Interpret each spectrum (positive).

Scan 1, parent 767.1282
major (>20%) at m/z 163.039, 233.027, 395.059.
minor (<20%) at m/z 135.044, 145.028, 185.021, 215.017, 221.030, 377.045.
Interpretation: Composition C30H32NaO22+; not identified further. Class: Organooxygen compounds. Estimated probability 0.97. RT = 8.5 min.
Fragment ions: 395.059: C15H16NaO11+; 233.027: C6H10NaO8+; 185.021: C9H6NaO3+; 163.039: C9H7O3+

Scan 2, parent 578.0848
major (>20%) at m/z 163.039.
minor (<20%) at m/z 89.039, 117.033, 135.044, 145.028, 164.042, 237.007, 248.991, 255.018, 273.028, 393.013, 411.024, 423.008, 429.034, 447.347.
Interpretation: Unknown. RT = 8.5 min

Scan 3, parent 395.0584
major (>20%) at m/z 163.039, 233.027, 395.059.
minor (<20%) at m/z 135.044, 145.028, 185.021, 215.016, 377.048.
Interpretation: Composition C15H16NaO11+; not identified further. Class: Organooxygen compounds. Estimated probability 1.00. RT = 8.5 min.
Fragment ions: 395.059: C15H16NaO11+ (precursor); 377.048: C15H14NaO10+ (H2O lost); 233.027: C6H10NaO8+; 185.021: C9H6NaO3+; 163.039: C9H7O3+; 145.028: C9H5O2+; 135.044: C8H7O2+

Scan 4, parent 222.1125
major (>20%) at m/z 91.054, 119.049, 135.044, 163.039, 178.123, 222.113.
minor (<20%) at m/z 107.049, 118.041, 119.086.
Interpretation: Composition C12H16NO3+; not identified further. Estimated probability 1.00. RT = 8.5 min.
Fragment ions: 222.113: C12H16NO3+ (precursor); 178.123: C11H16NO+ (CO2 lost); 163.039: C9H7O3+ (C3H9N lost); 135.044: C8H7O2+ (C4H9NO lost); 119.086: C9H11+; 119.049: C8H7O+; 118.041: C8H6O+•; 107.049: C7H7O+; 91.054: C7H7+

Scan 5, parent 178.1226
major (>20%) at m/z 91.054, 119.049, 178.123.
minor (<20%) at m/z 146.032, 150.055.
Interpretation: Composition C11H16NO+; not identified further. Estimated probability 1.00. RT = 8.5 min.
Candidates for C11H16NO [M]+, with the chance of each: [(E)-2-(4-hydroxyphenyl)ethenyl]-trimethylazanium, C[N+](C)(C)C=Cc1ccc(O)cc1 (12%); trimethyl(phenacyl)azanium, C[N+](C)(C)CC(=O)c1ccccc1 (10%); trimethyl-(4-methylbenzoyl)azanium, Cc1ccc(C(=O)[N+](C)(C)C)cc1 (6%); (2-formylphenyl)methyl-trimethylazanium, C[N+](C)(C)Cc1ccccc1C=O (5%); none of these (67%)
Fragment ions: 178.123: C11H16NO+ (precursor); 119.049: C8H7O+ (C3H9N lost); 91.054: C7H7+ (C4H9NO lost)

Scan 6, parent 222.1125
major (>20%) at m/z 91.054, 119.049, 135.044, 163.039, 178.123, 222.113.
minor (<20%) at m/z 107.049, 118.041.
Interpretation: Composition C12H16NO3+; not identified further. Estimated probability 1.00. RT = 8.6 min.
Fragment ions: 222.113: C12H16NO3+ (precursor); 178.123: C11H16NO+ (CO2 lost); 163.039: C9H7O3+ (C3H9N lost); 135.044: C8H7O2+ (C4H9NO lost); 119.049: C8H7O+; 118.041: C8H6O+•; 107.049: C7H7O+; 91.054: C7H7+

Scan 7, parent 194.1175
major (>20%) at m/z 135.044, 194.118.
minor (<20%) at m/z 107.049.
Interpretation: Composition C11H16NO2+; not identified further. Estimated probability 0.99. RT = 8.6 min.
Fragment ions: 194.118: C11H16NO2+ (precursor); 135.044: C8H7O2+ (C3H9N lost); 107.049: C7H7O+ (C4H9NO lost)

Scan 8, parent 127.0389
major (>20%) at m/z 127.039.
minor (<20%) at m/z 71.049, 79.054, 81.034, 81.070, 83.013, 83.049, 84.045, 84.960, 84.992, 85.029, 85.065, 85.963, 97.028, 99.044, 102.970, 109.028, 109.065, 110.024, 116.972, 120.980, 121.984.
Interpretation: Composition C6H7O3+; not identified further. Estimated probability 1.00. RT = 8.5 min.
Fragment ions: 127.039: C6H7O3+ (precursor); 109.028: C6H5O2+ (H2O lost); 99.044: C5H7O2+ (CO lost); 97.028: C5H5O2+ (CH2O lost); 85.029: C4H5O2+ (C2H2O lost); 83.013: C4H3O2+ (C2H4O lost); 81.034: C5H5O+ (CH2O2 lost); 71.049: C4H7O+ (C2O2 lost)

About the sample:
Instrument: Q Exactive
Run type: blank
Method: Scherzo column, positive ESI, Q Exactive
Project: Tomato Endophyte Positive Mode
Keywords: Tomato, Endophyte
